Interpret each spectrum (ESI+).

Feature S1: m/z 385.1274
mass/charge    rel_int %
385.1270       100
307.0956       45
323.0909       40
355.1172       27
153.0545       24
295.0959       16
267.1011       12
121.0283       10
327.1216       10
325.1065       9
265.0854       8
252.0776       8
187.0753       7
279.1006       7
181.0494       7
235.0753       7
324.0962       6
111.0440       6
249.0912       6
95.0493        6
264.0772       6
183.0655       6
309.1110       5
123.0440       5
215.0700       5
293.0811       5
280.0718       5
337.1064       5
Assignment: Composition C21H21O7+; not identified further. RT 4.2 min.
Peak formulas, by exact mass: 95.0493 C6H7O+; 111.0440 C6H7O2+; 121.0283 C7H5O2+; 123.0440 C7H7O2+; 153.0545 C8H9O3+; 181.0494 C9H9O4+; 183.0655 C9H11O4+; 187.0753 C12H11O2+ (C9H10O5 lost); 215.0700 C13H11O3+ (C8H10O4 lost); 235.0753 C16H11O2+ (C5H10O5 lost); 249.0912 C17H13O2+ (C4H8O5 lost); 252.0776 C16H12O3+•; 264.0772 C17H12O3+•; 265.0854 C17H13O3+ (C4H8O4 lost); 267.1011 C17H15O3+ (C4H6O4 lost); 279.1006 C18H15O3+ (C3H6O4 lost); 293.0811 C18H13O4+ (C3H8O3 lost); 295.0959 C18H15O4+ (C3H6O3 lost); 307.0956 C19H15O4+ (C2H6O3 lost); 323.0909 C19H15O5+ (C2H6O2 lost); 325.1065 C19H17O5+ (C2H4O2 lost); 327.1216 C19H19O5+ (C2H2O2 lost); 337.1064 C20H17O5+ (CH4O2 lost); 355.1172 C20H19O6+ (CH2O lost); 385.1270 C21H21O7+ (precursor)

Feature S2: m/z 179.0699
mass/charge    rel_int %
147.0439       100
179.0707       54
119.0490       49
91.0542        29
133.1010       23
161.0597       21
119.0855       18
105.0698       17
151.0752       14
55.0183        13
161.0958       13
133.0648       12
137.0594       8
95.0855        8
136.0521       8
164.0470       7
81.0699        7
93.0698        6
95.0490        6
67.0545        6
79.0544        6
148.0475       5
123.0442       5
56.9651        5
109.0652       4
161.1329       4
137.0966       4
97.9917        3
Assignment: Composition C10H11O3+; not identified further. RT 4.2 min.
Peak formulas, by exact mass: 55.0183 C3H3O+ (C7H8O2 lost); 67.0545 C5H7+ (C5H4O3 lost); 79.0544 C6H7+ (C4H4O3 lost); 81.0699 C6H9+ (C4H2O3 lost); 91.0542 C7H7+ (C3H4O3 lost); 93.0698 C7H9+ (C3H2O3 lost); 95.0490 C6H7O+ (C4H4O2 lost); 95.0855 C7H11+ (C3O3 lost); 105.0698 C8H9+ (C2H2O3 lost); 109.0652 C7H9O+ (C3H2O2 lost); 119.0490 C8H7O+ (C2H4O2 lost); 123.0442 C7H7O2+ (C3H4O lost); 133.0648 C9H9O+ (CH2O2 lost); 137.0594 C8H9O2+ (C2H2O lost); 147.0439 C9H7O2+ (CH4O lost); 151.0752 C9H11O2+ (CO lost); 161.0597 C10H9O2+ (H2O lost); 179.0707 C10H11O3+ (precursor)

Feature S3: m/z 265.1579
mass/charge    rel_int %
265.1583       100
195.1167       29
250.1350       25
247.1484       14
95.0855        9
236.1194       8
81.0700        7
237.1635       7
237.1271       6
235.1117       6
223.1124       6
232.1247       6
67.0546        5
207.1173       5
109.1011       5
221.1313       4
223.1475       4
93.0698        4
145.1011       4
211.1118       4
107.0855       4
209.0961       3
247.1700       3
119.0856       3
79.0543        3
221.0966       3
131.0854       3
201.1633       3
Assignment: Composition C19H21O+; not identified further. RT 4.2 min.
Peak formulas, by exact mass: 67.0546 C5H7+ (C14H14O lost); 79.0543 C6H7+ (C13H14O lost); 81.0700 C6H9+ (C13H12O lost); 93.0698 C7H9+ (C12H12O lost); 95.0855 C7H11+ (C12H10O lost); 107.0855 C8H11+ (C11H10O lost); 109.1011 C8H13+ (C11H8O lost); 119.0856 C9H11+ (C10H10O lost); 131.0854 C10H11+ (C9H10O lost); 145.1011 C11H13+ (C8H8O lost); 195.1167 C15H15+ (C4H6O lost); 207.1173 C16H15+ (C3H6O lost); 209.0961 C15H13O+ (C4H8 lost); 211.1118 C15H15O+ (C4H6 lost); 221.0966 C16H13O+ (C3H8 lost); 223.1124 C16H15O+ (C3H6 lost); 223.1475 C17H19+ (C2H2O lost); 232.1247 C18H16+•; 235.1117 C17H15O+ (C2H6 lost); 236.1194 C17H16O+•; 237.1271 C17H17O+ (C2H4 lost); 237.1635 C18H21+ (CO lost); 247.1484 C19H19+ (H2O lost); 250.1350 C18H18O+•; 265.1583 C19H21O+ (precursor)

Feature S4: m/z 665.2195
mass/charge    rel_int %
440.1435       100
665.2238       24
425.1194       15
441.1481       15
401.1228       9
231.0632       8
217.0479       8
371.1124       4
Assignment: C33H38NaO13+; most likely C33H38O13 as [M+Na]+. No structure assigned. Likely class: Furanoid lignans. RT 4.3 min.
Possible structures for C33H38O13 [M+Na]+ (probability): HDPP-syringaresinol, COc1cc(C(=O)C(CO)Oc2c(OC)cc(C3OCC4C(c5cc(OC)c(O)c(OC)c5)OCC34)cc2OC)cc(OC)c1O (in silico): 0.23; something else: 0.77
Peak formulas, by exact mass: 217.0479 C10H10NaO4+; 231.0632 C11H12NaO4+; 401.1228 C21H21O8+; 425.1194 C21H22NaO8+; 440.1435 C22H25NaO8+•; 665.2238 C33H38NaO13+ (precursor)

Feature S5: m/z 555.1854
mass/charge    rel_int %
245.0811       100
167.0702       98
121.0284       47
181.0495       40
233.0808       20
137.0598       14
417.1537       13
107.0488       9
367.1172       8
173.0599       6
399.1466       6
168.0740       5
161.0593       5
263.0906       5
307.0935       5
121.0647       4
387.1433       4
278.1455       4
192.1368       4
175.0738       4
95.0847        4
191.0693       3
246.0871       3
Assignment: C29H31O11+; most likely C29H30O11 as [M+H]+. No structure assigned. RT 4.3 min.
Peak formulas, by exact mass: 107.0488 C7H7O+; 121.0284 C7H5O2+; 121.0647 C8H9O+; 137.0598 C8H9O2+; 161.0593 C10H9O2+; 167.0702 C9H11O3+; 173.0599 C11H9O2+; 181.0495 C9H9O4+; 233.0808 C13H13O4+; 245.0811 C14H13O4+; 263.0906 C14H15O5+; 367.1172 C21H19O6+ (C8H12O5 lost); 387.1433 C21H23O7+ (C8H8O4 lost); 417.1537 C22H25O8+ (C7H6O3 lost)

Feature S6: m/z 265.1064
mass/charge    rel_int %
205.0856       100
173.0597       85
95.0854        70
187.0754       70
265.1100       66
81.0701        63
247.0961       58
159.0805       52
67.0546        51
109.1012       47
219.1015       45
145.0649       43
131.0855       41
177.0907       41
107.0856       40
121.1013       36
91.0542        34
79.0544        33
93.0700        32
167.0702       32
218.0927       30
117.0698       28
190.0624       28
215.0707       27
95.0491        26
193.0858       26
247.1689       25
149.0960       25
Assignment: Unassigned. RT 4.3 min.

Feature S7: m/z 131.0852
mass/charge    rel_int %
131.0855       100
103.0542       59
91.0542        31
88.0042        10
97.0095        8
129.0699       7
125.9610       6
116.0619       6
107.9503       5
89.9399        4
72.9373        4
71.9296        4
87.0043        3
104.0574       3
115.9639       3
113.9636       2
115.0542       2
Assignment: Composition C10H11+; not identified further. RT 4.3 min.
Peak formulas, by exact mass: 91.0542 C7H7+ (C3H4 lost); 103.0542 C8H7+ (C2H4 lost); 131.0855 C10H11+ (precursor)

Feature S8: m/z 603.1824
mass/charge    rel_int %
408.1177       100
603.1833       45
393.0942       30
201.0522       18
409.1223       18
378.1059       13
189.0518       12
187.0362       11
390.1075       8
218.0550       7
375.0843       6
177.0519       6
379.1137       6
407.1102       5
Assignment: C31H32NaO11+; most likely C31H32O11 as [M+Na]+. No structure assigned. Likely class: 2-arylbenzofuran flavonoids. RT 4.3 min.
Possible structures for C31H32O11 [M+Na]+ (probability): COc1cc(C(=O)C(CO)Oc2c(OC)cc(C3Oc4c(OC)cc(C=CC=O)cc4C3CO)cc2OC)ccc1O (in silico): 0.16; something else: 0.84
Peak formulas, by exact mass: 177.0519 C8H10NaO3+; 187.0362 C9H8NaO3+; 189.0518 C9H10NaO3+; 201.0522 C10H10NaO3+; 375.0843 C20H16NaO6+; 393.0942 C20H18NaO7+; 407.1102 C21H20NaO7+ (C10H12O4 lost); 408.1177 C21H21NaO7+•; 603.1833 C31H32NaO11+ (precursor)

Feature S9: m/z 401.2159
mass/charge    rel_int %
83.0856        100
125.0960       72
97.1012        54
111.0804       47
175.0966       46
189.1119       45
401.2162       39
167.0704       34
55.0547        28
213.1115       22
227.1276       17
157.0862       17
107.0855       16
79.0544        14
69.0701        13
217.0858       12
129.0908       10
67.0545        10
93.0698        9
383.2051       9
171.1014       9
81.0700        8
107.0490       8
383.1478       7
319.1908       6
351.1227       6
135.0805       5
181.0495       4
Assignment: Best ion formula, uncertain: C20H33O8+. RT 4.3 min.
Peak formulas, by exact mass: 55.0547 C4H7+; 67.0545 C5H7+; 69.0701 C5H9+; 79.0544 C6H7+; 81.0700 C6H9+; 83.0856 C6H11+; 93.0698 C7H9+; 97.1012 C7H13+; 107.0490 C7H7O+; 107.0855 C8H11+; 111.0804 C7H11O+; 125.0960 C8H13O+; 129.0908 C7H13O2+; 135.0805 C9H11O+; 157.0862 C8H13O3+; 167.0704 C9H11O3+; 171.1014 C9H15O3+; 175.0966 C8H15O4+; 189.1119 C9H17O4+; 213.1115 C11H17O4+ (C9H16O4 lost); 217.0858 C13H13O3+ (C7H20O5 lost); 227.1276 C12H19O4+ (C8H14O4 lost); 319.1908 C19H27O4+ (CH6O4 lost); 383.2051 C20H31O7+ (H2O lost); 401.2162 C20H33O8+ (precursor)

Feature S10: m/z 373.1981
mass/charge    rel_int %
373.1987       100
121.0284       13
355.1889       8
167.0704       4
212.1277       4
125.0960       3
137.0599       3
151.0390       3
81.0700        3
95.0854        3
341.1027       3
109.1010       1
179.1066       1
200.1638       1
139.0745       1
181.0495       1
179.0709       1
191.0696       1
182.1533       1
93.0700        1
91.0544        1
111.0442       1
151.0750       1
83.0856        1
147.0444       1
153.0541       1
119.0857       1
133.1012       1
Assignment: C20H30NaO5+; most likely C20H30O5 as [M+Na]+. No structure assigned. RT 4.3 min.
Peak formulas, by exact mass: 81.0700 C6H9+; 83.0856 C6H11+; 91.0544 C7H7+; 93.0700 C7H9+; 95.0854 C7H11+; 109.1010 C8H13+; 111.0442 C6H7O2+; 119.0857 C9H11+; 121.0284 C7H5O2+; 125.0960 C8H13O+; 133.1012 C10H13+; 137.0599 C8H9O2+; 139.0745 C8H11O2+; 147.0444 C9H7O2+; 151.0390 C8H7O3+; 151.0750 C9H11O2+; 153.0541 C8H9O3+; 167.0704 C9H11O3+; 179.0709 C10H11O3+ (C10H19NaO2 lost); 179.1066 C11H15O2+ (C9H15NaO3 lost); 181.0495 C9H9O4+ (C11H21NaO lost); 191.0696 C11H11O3+ (C9H19NaO2 lost); 355.1889 C20H28NaO4+ (H2O lost); 373.1987 C20H30NaO5+ (precursor)

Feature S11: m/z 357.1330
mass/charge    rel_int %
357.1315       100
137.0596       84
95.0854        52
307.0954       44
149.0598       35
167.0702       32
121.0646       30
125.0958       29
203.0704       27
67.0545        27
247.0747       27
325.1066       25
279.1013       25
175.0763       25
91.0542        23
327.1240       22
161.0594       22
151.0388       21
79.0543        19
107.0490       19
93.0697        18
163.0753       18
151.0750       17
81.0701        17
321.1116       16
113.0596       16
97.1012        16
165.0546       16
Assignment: Composition C20H21O6+; not identified further. RT 4.3 min.
Peak formulas, by exact mass: 67.0545 C5H7+; 79.0543 C6H7+; 81.0701 C6H9+; 91.0542 C7H7+; 93.0697 C7H9+; 95.0854 C7H11+; 97.1012 C7H13+; 107.0490 C7H7O+; 113.0596 C6H9O2+; 121.0646 C8H9O+; 125.0958 C8H13O+; 137.0596 C8H9O2+; 149.0598 C9H9O2+; 151.0388 C8H7O3+; 151.0750 C9H11O2+; 161.0594 C10H9O2+ (C10H12O4 lost); 163.0753 C10H11O2+ (C10H10O4 lost); 165.0546 C9H9O3+ (C11H12O3 lost); 167.0702 C9H11O3+ (C11H10O3 lost); 203.0704 C12H11O3+ (C8H10O3 lost); 247.0747 C17H11O2+ (C3H10O4 lost); 279.1013 C18H15O3+ (C2H6O3 lost); 307.0954 C19H15O4+ (CH6O2 lost); 321.1116 C20H17O4+ (2 H2O lost); 325.1066 C19H17O5+ (CH4O lost); 357.1315 C20H21O6+ (precursor)

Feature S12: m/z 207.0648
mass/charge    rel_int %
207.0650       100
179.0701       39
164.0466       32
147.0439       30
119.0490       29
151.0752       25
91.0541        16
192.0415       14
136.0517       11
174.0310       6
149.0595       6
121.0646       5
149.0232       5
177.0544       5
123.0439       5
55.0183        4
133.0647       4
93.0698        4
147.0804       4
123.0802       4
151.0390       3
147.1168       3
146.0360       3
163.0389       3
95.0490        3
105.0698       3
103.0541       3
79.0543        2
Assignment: Level 3: related to the [M+H-H2O]+ ion of 3,4-Dimethoxycinnamic acid, COc1ccc(C=CC(=O)O)cc1OC, with +O (+15.9949 Da). That gives C11H11O4+. The link is tentative. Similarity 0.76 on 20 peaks. RT 4.4 min.
Peak formulas, by exact mass: 79.0543 C6H7+ (C5H4O4 lost); 91.0541 C7H7+ (C4H4O4 lost); 95.0490 C6H7O+ (C5H4O3 lost); 103.0541 C8H7+ (C3H4O4 lost); 105.0698 C8H9+ (C3H2O4 lost); 119.0490 C8H7O+ (C3H4O3 lost); 121.0646 C8H9O+ (C3H2O3 lost); 123.0439 C7H7O2+ (C4H4O2 lost); 133.0647 C9H9O+ (C2H2O3 lost); 136.0517 C8H8O2+•; 147.0439 C9H7O2+ (C2H4O2 lost); 149.0232 C8H5O3+ (C3H6O lost); 149.0595 C9H9O2+ (C2H2O2 lost); 151.0752 C9H11O2+ (C2O2 lost); 163.0389 C9H7O3+ (C2H4O lost); 164.0466 C9H8O3+•; 177.0544 C10H9O3+ (CH2O lost); 179.0701 C10H11O3+ (CO lost); 192.0415 C10H8O4+•; 207.0650 C11H11O4+ (precursor)

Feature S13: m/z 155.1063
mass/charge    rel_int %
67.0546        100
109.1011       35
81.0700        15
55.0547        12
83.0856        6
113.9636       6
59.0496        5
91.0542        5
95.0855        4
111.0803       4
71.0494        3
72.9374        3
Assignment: Composition C9H15O2+; not identified further. RT 4.4 min.
Peak formulas, by exact mass: 55.0547 C4H7+ (C5H8O2 lost); 59.0496 C3H7O+ (C6H8O lost); 67.0546 C5H7+ (C4H8O2 lost); 81.0700 C6H9+ (C3H6O2 lost); 83.0856 C6H11+ (C3H4O2 lost); 91.0542 C7H7+ (C2H8O2 lost); 95.0855 C7H11+ (C2H4O2 lost); 109.1011 C8H13+ (CH2O2 lost)

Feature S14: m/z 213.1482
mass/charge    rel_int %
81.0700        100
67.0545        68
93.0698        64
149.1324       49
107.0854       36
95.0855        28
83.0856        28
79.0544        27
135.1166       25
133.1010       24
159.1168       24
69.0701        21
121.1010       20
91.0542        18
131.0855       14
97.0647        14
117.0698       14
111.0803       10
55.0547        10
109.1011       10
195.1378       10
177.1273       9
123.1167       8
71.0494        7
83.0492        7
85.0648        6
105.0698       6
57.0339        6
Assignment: Composition C12H21O3+; not identified further. RT 4.4 min.
Peak formulas, by exact mass: 55.0547 C4H7+ (C8H14O3 lost); 57.0339 C3H5O+ (C9H16O2 lost); 67.0545 C5H7+ (C7H14O3 lost); 69.0701 C5H9+ (C7H12O3 lost); 71.0494 C4H7O+ (C8H14O2 lost); 79.0544 C6H7+ (C6H14O3 lost); 81.0700 C6H9+ (C6H12O3 lost); 83.0492 C5H7O+ (C7H14O2 lost); 83.0856 C6H11+ (C6H10O3 lost); 85.0648 C5H9O+ (C7H12O2 lost); 91.0542 C7H7+ (C5H14O3 lost); 93.0698 C7H9+ (C5H12O3 lost); 95.0855 C7H11+ (C5H10O3 lost); 97.0647 C6H9O+ (C6H12O2 lost); 105.0698 C8H9+ (C4H12O3 lost); 107.0854 C8H11+ (C4H10O3 lost); 109.1011 C8H13+ (C4H8O3 lost); 111.0803 C7H11O+ (C5H10O2 lost); 117.0698 C9H9+ (C3H12O3 lost); 121.1010 C9H13+ (C3H8O3 lost); 123.1167 C9H15+ (C3H6O3 lost); 131.0855 C10H11+ (C2H10O3 lost); 133.1010 C10H13+ (C2H8O3 lost); 135.1166 C10H15+ (C2H6O3 lost); 149.1324 C11H17+ (CH2O2 + H2O lost); 159.1168 C12H15+ (3 H2O lost); 177.1273 C12H17O+ (2 H2O lost); 195.1378 C12H19O2+ (H2O lost)

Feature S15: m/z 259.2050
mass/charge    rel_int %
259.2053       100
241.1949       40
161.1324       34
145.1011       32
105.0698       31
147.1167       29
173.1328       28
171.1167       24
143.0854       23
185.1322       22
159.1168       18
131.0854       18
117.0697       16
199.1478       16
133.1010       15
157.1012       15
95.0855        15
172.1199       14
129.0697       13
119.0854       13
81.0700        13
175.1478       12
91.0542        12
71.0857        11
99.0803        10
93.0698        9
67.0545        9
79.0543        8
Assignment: Composition C18H27O+; not identified further. Likely class: Fatty Acyls. RT 4.4 min.
Peak formulas, by exact mass: 67.0545 C5H7+ (C13H20O lost); 71.0857 C5H11+ (C13H16O lost); 79.0543 C6H7+ (C12H20O lost); 81.0700 C6H9+ (C12H18O lost); 91.0542 C7H7+ (C11H20O lost); 93.0698 C7H9+ (C11H18O lost); 95.0855 C7H11+ (C11H16O lost); 99.0803 C6H11O+ (C12H16 lost); 105.0698 C8H9+ (C10H18O lost); 117.0697 C9H9+ (C9H18O lost); 119.0854 C9H11+ (C9H16O lost); 129.0697 C10H9+ (C8H18O lost); 131.0854 C10H11+ (C8H16O lost); 133.1010 C10H13+ (C8H14O lost); 143.0854 C11H11+ (C7H16O lost); 145.1011 C11H13+ (C7H14O lost); 147.1167 C11H15+ (C7H12O lost); 157.1012 C12H13+ (C6H14O lost); 159.1168 C12H15+ (C6H12O lost); 161.1324 C12H17+ (C6H10O lost); 171.1167 C13H15+ (C5H12O lost); 173.1328 C13H17+ (C5H10O lost); 175.1478 C13H19+ (C5H8O lost); 185.1322 C14H17+ (C4H10O lost); 199.1478 C15H19+ (C3H8O lost); 241.1949 C18H25+ (H2O lost); 259.2053 C18H27O+ (precursor)

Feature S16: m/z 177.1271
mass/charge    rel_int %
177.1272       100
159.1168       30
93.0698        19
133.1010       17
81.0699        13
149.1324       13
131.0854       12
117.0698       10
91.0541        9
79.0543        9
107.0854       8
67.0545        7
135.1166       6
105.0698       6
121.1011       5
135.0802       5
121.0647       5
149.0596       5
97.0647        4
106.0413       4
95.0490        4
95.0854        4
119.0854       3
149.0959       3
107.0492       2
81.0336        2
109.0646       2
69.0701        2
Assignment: Composition C12H17O+; not identified further. RT 4.4 min.
Peak formulas, by exact mass: 67.0545 C5H7+ (C7H10O lost); 69.0701 C5H9+ (C7H8O lost); 79.0543 C6H7+ (C6H10O lost); 81.0336 C5H5O+ (C7H12 lost); 81.0699 C6H9+ (C6H8O lost); 91.0541 C7H7+ (C5H10O lost); 93.0698 C7H9+ (C5H8O lost); 95.0490 C6H7O+ (C6H10 lost); 95.0854 C7H11+ (C5H6O lost); 97.0647 C6H9O+ (C6H8 lost); 105.0698 C8H9+ (C4H8O lost); 106.0413 C7H6O+•; 107.0492 C7H7O+ (C5H10 lost); 107.0854 C8H11+ (C4H6O lost); 109.0646 C7H9O+ (C5H8 lost); 117.0698 C9H9+ (C3H8O lost); 119.0854 C9H11+ (C3H6O lost); 121.0647 C8H9O+ (C4H8 lost); 121.1011 C9H13+ (C3H4O lost); 131.0854 C10H11+ (C2H6O lost); 133.1010 C10H13+ (C2H4O lost); 135.0802 C9H11O+ (C3H6 lost); 135.1166 C10H15+ (C2H2O lost); 149.0959 C10H13O+ (C2H4 lost); 149.1324 C11H17+ (CO lost); 159.1168 C12H15+ (H2O lost); 177.1272 C12H17O+ (precursor)

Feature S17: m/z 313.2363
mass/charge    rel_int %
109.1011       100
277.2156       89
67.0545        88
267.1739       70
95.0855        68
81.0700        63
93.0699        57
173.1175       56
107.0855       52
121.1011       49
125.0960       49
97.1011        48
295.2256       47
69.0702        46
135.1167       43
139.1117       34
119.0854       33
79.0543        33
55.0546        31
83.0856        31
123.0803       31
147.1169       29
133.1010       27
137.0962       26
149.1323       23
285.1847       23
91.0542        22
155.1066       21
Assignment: Level 3: related to FA 18:2;O, with +O (+15.9949 Da). Ion C18H33O4+, neutral C18H32O4. Reads as an extra oxygen (hydroxylated or oxidized form). The link is tentative. RT 4.4 min.
Peak formulas, by exact mass: 55.0546 C4H7+; 67.0545 C5H7+; 69.0702 C5H9+; 79.0543 C6H7+; 81.0700 C6H9+; 83.0856 C6H11+; 91.0542 C7H7+; 93.0699 C7H9+; 95.0855 C7H11+; 97.1011 C7H13+; 107.0855 C8H11+; 109.1011 C8H13+; 119.0854 C9H11+ (C9H22O4 lost); 121.1011 C9H13+ (C9H20O4 lost); 123.0803 C8H11O+ (C10H22O3 lost); 125.0960 C8H13O+ (C10H20O3 lost); 133.1010 C10H13+ (C8H20O4 lost); 135.1167 C10H15+ (C8H18O4 lost); 137.0962 C9H13O+ (C9H20O3 lost); 139.1117 C9H15O+ (C9H18O3 lost); 147.1169 C11H15+ (C7H18O4 lost); 149.1323 C11H17+ (C7H16O4 lost); 155.1066 C9H15O2+ (C9H18O2 lost); 277.2156 C18H29O2+ (2 H2O lost)

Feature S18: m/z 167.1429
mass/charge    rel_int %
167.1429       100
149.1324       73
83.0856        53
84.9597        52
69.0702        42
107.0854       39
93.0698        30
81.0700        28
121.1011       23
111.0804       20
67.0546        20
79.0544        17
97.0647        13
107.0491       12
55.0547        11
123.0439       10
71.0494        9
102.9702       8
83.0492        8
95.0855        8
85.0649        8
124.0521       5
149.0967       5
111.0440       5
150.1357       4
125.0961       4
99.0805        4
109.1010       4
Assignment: Composition C11H19O+; not identified further. RT 4.4 min.
Peak formulas, by exact mass: 55.0547 C4H7+ (C7H12O lost); 67.0546 C5H7+ (C6H12O lost); 69.0702 C5H9+ (C6H10O lost); 71.0494 C4H7O+ (C7H12 lost); 79.0544 C6H7+ (C5H12O lost); 81.0700 C6H9+ (C5H10O lost); 83.0492 C5H7O+ (C6H12 lost); 83.0856 C6H11+ (C5H8O lost); 85.0649 C5H9O+ (C6H10 lost); 93.0698 C7H9+ (C4H10O lost); 95.0855 C7H11+ (C4H8O lost); 97.0647 C6H9O+ (C5H10 lost); 99.0805 C6H11O+ (C5H8 lost); 107.0854 C8H11+ (C3H8O lost); 109.1010 C8H13+ (C3H6O lost); 111.0804 C7H11O+ (C4H8 lost); 121.1011 C9H13+ (C2H6O lost); 125.0961 C8H13O+ (C3H6 lost); 149.1324 C11H17+ (H2O lost); 167.1429 C11H19O+ (precursor)

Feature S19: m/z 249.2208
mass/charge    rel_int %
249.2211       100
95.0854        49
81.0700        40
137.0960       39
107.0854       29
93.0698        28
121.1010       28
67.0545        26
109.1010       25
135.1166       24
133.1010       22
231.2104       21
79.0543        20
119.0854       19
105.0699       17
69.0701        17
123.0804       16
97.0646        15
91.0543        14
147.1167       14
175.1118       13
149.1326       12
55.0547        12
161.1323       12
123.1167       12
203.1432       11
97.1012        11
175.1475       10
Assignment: Composition C17H29O+; not identified further. RT 4.4 min.
Peak formulas, by exact mass: 55.0547 C4H7+ (C13H22O lost); 67.0545 C5H7+ (C12H22O lost); 69.0701 C5H9+ (C12H20O lost); 79.0543 C6H7+ (C11H22O lost); 81.0700 C6H9+ (C11H20O lost); 91.0543 C7H7+ (C10H22O lost); 93.0698 C7H9+ (C10H20O lost); 95.0854 C7H11+ (C10H18O lost); 97.0646 C6H9O+ (C11H20 lost); 97.1012 C7H13+ (C10H16O lost); 105.0699 C8H9+ (C9H20O lost); 107.0854 C8H11+ (C9H18O lost); 109.1010 C8H13+ (C9H16O lost); 119.0854 C9H11+ (C8H18O lost); 121.1010 C9H13+ (C8H16O lost); 123.0804 C8H11O+ (C9H18 lost); 123.1167 C9H15+ (C8H14O lost); 133.1010 C10H13+ (C7H16O lost); 135.1166 C10H15+ (C7H14O lost); 137.0960 C9H13O+ (C8H16 lost); 147.1167 C11H15+ (C6H14O lost); 149.1326 C11H17+ (C6H12O lost); 161.1323 C12H17+ (C5H12O lost); 175.1475 C13H19+ (C4H10O lost); 231.2104 C17H27+ (H2O lost); 249.2211 C17H29O+ (precursor)

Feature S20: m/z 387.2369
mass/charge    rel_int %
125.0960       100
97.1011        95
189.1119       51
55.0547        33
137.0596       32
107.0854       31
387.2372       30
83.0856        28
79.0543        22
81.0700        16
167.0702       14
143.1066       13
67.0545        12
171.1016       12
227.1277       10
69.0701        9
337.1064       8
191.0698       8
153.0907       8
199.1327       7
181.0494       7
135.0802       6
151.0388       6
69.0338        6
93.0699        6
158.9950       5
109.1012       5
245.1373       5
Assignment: Composition C20H35O7+; not identified further. RT 4.4 min.
Peak formulas, by exact mass: 55.0547 C4H7+; 67.0545 C5H7+; 69.0338 C4H5O+; 69.0701 C5H9+; 79.0543 C6H7+; 81.0700 C6H9+; 83.0856 C6H11+; 93.0699 C7H9+; 97.1011 C7H13+; 107.0854 C8H11+; 109.1012 C8H13+; 125.0960 C8H13O+; 135.0802 C9H11O+; 137.0596 C8H9O2+; 143.1066 C8H15O2+; 151.0388 C8H7O3+; 153.0907 C9H13O2+; 167.0702 C9H11O3+; 171.1016 C9H15O3+; 181.0494 C9H9O4+; 189.1119 C9H17O4+ (C11H18O3 lost); 191.0698 C11H11O3+ (C9H24O4 lost); 199.1327 C11H19O3+ (C9H16O4 lost); 227.1277 C12H19O4+ (C8H16O3 lost); 245.1373 C12H21O5+ (C8H14O2 lost); 387.2372 C20H35O7+ (precursor)

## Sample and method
MS platform: Q Exactive
Preparation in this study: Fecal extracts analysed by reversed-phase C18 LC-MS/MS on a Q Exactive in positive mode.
Sample: run type: medium control
Data set: ONR Primary - Rat - fecal
Keywords: ONR, Stool, metabolomics, sleep, GNPS
